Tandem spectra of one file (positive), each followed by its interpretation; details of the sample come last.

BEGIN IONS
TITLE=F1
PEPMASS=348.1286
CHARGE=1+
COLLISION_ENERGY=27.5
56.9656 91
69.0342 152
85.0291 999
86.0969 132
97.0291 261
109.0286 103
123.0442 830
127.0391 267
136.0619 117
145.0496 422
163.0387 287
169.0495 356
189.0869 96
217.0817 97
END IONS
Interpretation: Likely formula C14H18O9 ([M+NH4]+, ion C14H22NO9+). Likely class: Organooxygen compounds. Estimated probability 0.93.
Peak formulas, by exact mass: 69.0342 = C4H5O+; 85.0291 = C4H5O2+; 97.0291 = C5H5O2+; 109.0286 = C6H5O2+; 123.0442 = C7H7O2+; 127.0391 = C6H7O3+; 145.0496 = C6H9O4+; 163.0387 = C9H7O3+; 169.0495 = C8H9O4+
Chance of each structure for C14H18O9 [M+NH4]+: O=C(O)Cc1ccc(O)c(OC2OC(CO)C(O)C(O)C2O)c1 (17%); O=C(O)Cc1ccc(O)cc1OC1OC(CO)C(O)C(O)C1O (15%); Phenylacetic acid + 2O, O-Hex, O=C(O)Cc1cc(O)ccc1OC1OC(CO)C(O)C(O)C1O (5%); O=C(O)Cc1ccc(OC2OC(CO)C(O)C(O)C2O)c(O)c1 (in silico) (5%); something else (58%)

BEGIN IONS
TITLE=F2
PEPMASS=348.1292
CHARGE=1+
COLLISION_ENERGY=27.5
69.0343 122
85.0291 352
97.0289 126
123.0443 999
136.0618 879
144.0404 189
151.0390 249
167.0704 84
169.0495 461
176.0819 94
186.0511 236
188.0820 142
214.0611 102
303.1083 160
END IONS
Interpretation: Likely formula C14H18O9 ([M+NH4]+, ion C14H22NO9+). Likely class: Organooxygen compounds. Estimated probability 0.96.
Peak formulas, by exact mass: 69.0343 = C4H5O+; 85.0291 = C4H5O2+; 97.0289 = C5H5O2+; 123.0443 = C7H7O2+; 151.0390 = C8H7O3+; 167.0704 = C9H11O3+; 169.0495 = C8H9O4+; 303.1083 = C13H19O8+
Chance of each structure for C14H18O9 [M+NH4]+: O=C(O)Cc1ccc(O)cc1OC1OC(CO)C(O)C(O)C1O (44%); Phenylacetic acid + 2O, O-Hex, O=C(O)Cc1cc(O)ccc1OC1OC(CO)C(O)C(O)C1O (17%); O=C(O)Cc1ccc(O)c(OC2OC(CO)C(O)C(O)C2O)c1 (5%); something else (34%)

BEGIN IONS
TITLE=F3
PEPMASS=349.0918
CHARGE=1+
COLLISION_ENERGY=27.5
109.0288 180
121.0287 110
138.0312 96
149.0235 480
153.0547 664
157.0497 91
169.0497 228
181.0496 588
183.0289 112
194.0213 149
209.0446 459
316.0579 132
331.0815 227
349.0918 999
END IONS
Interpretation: Likely formula C17H16O8 ([M+H]+, ion C17H17O8+). Likely class: Isoflavonoids. Estimated probability 1.00.
Peak formulas, by exact mass: 109.0288 = C6H5O2+; 121.0287 = C7H5O2+; 138.0312 = C7H6O3+•; 149.0235 = C8H5O3+; 153.0547 = C8H9O3+; 157.0497 = C7H9O4+; 169.0497 = C8H9O4+; 181.0496 = C9H9O4+; 183.0289 = C8H7O5+; 194.0213 = C9H6O5+•; 209.0446 = C10H9O5+; 316.0579 = C16H12O7+•; 331.0815 = C17H15O7+; 349.0918 = C17H17O8+ (precursor)

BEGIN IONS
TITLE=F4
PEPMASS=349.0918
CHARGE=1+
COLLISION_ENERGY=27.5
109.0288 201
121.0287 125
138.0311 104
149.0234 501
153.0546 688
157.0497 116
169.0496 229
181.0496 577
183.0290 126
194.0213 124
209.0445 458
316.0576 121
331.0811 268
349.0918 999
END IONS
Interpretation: Likely formula C17H16O8 ([M+H]+, ion C17H17O8+). Likely class: Isoflavonoids. Estimated probability 0.99.
Peak formulas, by exact mass: 109.0288 = C6H5O2+; 121.0287 = C7H5O2+; 138.0311 = C7H6O3+•; 149.0234 = C8H5O3+; 153.0546 = C8H9O3+; 157.0497 = C7H9O4+; 169.0496 = C8H9O4+; 181.0496 = C9H9O4+; 183.0290 = C8H7O5+; 194.0213 = C9H6O5+•; 209.0445 = C10H9O5+; 316.0576 = C16H12O7+•; 331.0811 = C17H15O7+; 349.0918 = C17H17O8+ (precursor)

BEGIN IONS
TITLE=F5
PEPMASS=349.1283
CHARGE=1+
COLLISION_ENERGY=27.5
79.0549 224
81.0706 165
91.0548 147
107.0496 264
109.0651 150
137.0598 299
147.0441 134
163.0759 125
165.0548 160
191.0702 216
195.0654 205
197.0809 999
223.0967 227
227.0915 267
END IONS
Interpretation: Likely formula C18H20O7 ([M+H]+, ion C18H21O7+). Estimated probability 0.92.
Peak formulas, by exact mass: 79.0549 = C6H7+; 81.0706 = C6H9+; 91.0548 = C7H7+; 107.0496 = C7H7O+; 109.0651 = C7H9O+; 137.0598 = C8H9O2+; 147.0441 = C9H7O2+; 163.0759 = C10H11O2+; 165.0548 = C9H9O3+; 191.0702 = C11H11O3+; 195.0654 = C10H11O4+; 197.0809 = C10H13O4+; 223.0967 = C12H15O4+; 227.0915 = C11H15O5+

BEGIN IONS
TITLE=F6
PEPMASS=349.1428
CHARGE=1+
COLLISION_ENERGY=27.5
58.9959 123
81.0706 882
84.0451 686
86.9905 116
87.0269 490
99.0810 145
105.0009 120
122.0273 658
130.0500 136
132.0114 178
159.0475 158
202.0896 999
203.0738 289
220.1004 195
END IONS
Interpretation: Likely formula C14H24N2O6S ([M+H]+, ion C14H25N2O6S+). Estimated probability 0.91.
Peak formulas, by exact mass: 58.9959 = C2H3S+; 81.0706 = C6H9+; 84.0451 = C4H6NO+; 86.9905 = C3H3OS+; 87.0269 = C4H7S+; 99.0810 = C6H11O+; 105.0009 = C3H5O2S+; 122.0273 = C3H8NO2S+; 130.0500 = C5H8NO3+; 132.0114 = C4H6NO2S+; 159.0475 = C7H11O2S+; 202.0896 = C9H16NO2S+; 203.0738 = C9H15O3S+; 220.1004 = C9H18NO3S+

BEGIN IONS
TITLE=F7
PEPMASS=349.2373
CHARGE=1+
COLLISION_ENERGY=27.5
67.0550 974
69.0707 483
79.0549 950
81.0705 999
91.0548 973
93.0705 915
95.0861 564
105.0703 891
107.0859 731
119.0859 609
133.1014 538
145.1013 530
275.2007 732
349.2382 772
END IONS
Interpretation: Composition C21H33O4+; not identified further. Estimated probability 1.00.
Peak formulas, by exact mass: 67.0550 = C5H7+; 69.0707 = C5H9+; 79.0549 = C6H7+; 81.0705 = C6H9+; 91.0548 = C7H7+; 93.0705 = C7H9+; 95.0861 = C7H11+; 105.0703 = C8H9+; 107.0859 = C8H11+; 119.0859 = C9H11+; 133.1014 = C10H13+; 145.1013 = C11H13+; 275.2007 = C18H27O2+; 349.2382 = C21H33O4+ (precursor)
Chance of each structure for C21H34O5 [M+H-H2O]+: CCC=CCC1C(=O)C=CC1CCCCCCCC(=O)OCC(O)CO (38%); something else (62%)

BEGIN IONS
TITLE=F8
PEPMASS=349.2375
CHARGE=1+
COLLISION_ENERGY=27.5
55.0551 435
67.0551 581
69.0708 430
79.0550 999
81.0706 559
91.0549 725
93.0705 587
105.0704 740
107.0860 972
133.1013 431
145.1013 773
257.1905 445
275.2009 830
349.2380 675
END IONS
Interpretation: Composition C21H33O4+; not identified further. Estimated probability 1.00.
Peak formulas, by exact mass: 55.0551 = C4H7+; 67.0551 = C5H7+; 69.0708 = C5H9+; 79.0550 = C6H7+; 81.0706 = C6H9+; 91.0549 = C7H7+; 93.0705 = C7H9+; 105.0704 = C8H9+; 107.0860 = C8H11+; 133.1013 = C10H13+; 145.1013 = C11H13+; 257.1905 = C18H25O+; 275.2009 = C18H27O2+; 349.2380 = C21H33O4+ (precursor)
Chance of each structure for C21H34O5 [M+H-H2O]+: CCC=CCC1C(=O)C=CC1CCCCCCCC(=O)OCC(O)CO (38%); something else (62%)

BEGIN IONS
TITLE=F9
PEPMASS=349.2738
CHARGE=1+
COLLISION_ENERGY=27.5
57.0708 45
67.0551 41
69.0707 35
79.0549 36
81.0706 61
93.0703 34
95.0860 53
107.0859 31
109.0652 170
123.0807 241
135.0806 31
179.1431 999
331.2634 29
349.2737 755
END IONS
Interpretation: Composition C22H37O3+; not identified further. Likely class: Fatty Acyls. Estimated probability 1.00.
Peak formulas, by exact mass: 57.0708 = C4H9+; 67.0551 = C5H7+; 81.0706 = C6H9+; 95.0860 = C7H11+; 109.0652 = C7H9O+; 123.0807 = C8H11O+; 179.1431 = C12H19O+; 349.2737 = C22H37O3+ (precursor)

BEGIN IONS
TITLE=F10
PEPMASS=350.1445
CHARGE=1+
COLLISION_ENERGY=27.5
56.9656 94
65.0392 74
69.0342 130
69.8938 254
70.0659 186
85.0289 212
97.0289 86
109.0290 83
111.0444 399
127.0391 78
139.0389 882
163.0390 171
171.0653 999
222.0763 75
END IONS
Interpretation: Likely formula C14H20O9 ([M+NH4]+, ion C14H24NO9+). Likely class: Organooxygen compounds. Estimated probability 0.93.
Peak formulas, by exact mass: 65.0392 = C5H5+; 69.0342 = C4H5O+; 85.0289 = C4H5O2+; 97.0289 = C5H5O2+; 109.0290 = C6H5O2+; 111.0444 = C6H7O2+; 127.0391 = C6H7O3+; 139.0389 = C7H7O3+; 163.0390 = C9H7O3+; 171.0653 = C8H11O4+; 222.0763 = C11H12NO4+
Chance of each structure for C14H20O9 [M+NH4]+: Koaburaside, COc1cc(OC2OC(CO)C(O)C(O)C2O)cc(OC)c1O (23%); Leonuriside A, COc1cc(O)cc(OC)c1OC1OC(CO)C(O)C(O)C1O (10%); COc1ccc(O)c(OC2OC(CO)C(O)C(O)C2O)c1OC (5%); something else (62%)

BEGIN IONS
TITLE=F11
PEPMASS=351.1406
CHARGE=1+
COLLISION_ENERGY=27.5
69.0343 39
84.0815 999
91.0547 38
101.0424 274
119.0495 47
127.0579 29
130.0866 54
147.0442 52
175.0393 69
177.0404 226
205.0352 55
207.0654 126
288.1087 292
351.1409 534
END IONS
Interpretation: Likely formula C14H26N2O4S2 ([M+H]+, ion C14H27N2O4S2+). Estimated probability 0.90.
Peak formulas, by exact mass: 84.0815 = C5H10N+; 101.0424 = C5H9S+; 119.0495 = C8H7O+; 130.0866 = C6H12NO2+; 147.0442 = C9H7O2+; 175.0393 = C10H7O3+; 177.0404 = C7H13OS2+; 205.0352 = C8H13O2S2+; 288.1087 = C13H22NO2S2+; 351.1409 = C14H27N2O4S2+ (precursor)

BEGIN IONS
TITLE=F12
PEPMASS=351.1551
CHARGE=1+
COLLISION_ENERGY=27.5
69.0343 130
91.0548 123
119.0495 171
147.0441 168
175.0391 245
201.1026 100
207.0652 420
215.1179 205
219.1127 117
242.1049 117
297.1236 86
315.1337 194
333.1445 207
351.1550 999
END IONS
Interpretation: Likely formula C17H22N2O6 ([M+H]+, ion C17H23N2O6+). Estimated probability 0.80.
Peak formulas, by exact mass: 69.0343 = C4H5O+; 91.0548 = C7H7+; 119.0495 = C8H7O+; 147.0441 = C9H7O2+; 175.0391 = C10H7O3+; 201.1026 = C12H13N2O+; 207.0652 = C11H11O4+; 215.1179 = C13H15N2O+; 219.1127 = C12H15N2O2+; 242.1049 = C14H14N2O2+•; 297.1236 = C17H17N2O3+; 315.1337 = C17H19N2O4+; 333.1445 = C17H21N2O5+; 351.1550 = C17H23N2O6+ (precursor)
Chance of each structure for C17H22N2O6 [M+H]+: COc1cc(C=CC(=O)N2CCN(CC(=O)O)CC2)cc(OC)c1O (in silico) (11%); something else (89%)

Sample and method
Source given for the study: Wisteria sinensis
Instrument: Q Exactive
Data set: Reference metabolome of Wisteria sinensis, several tissues, redundant spectra removed
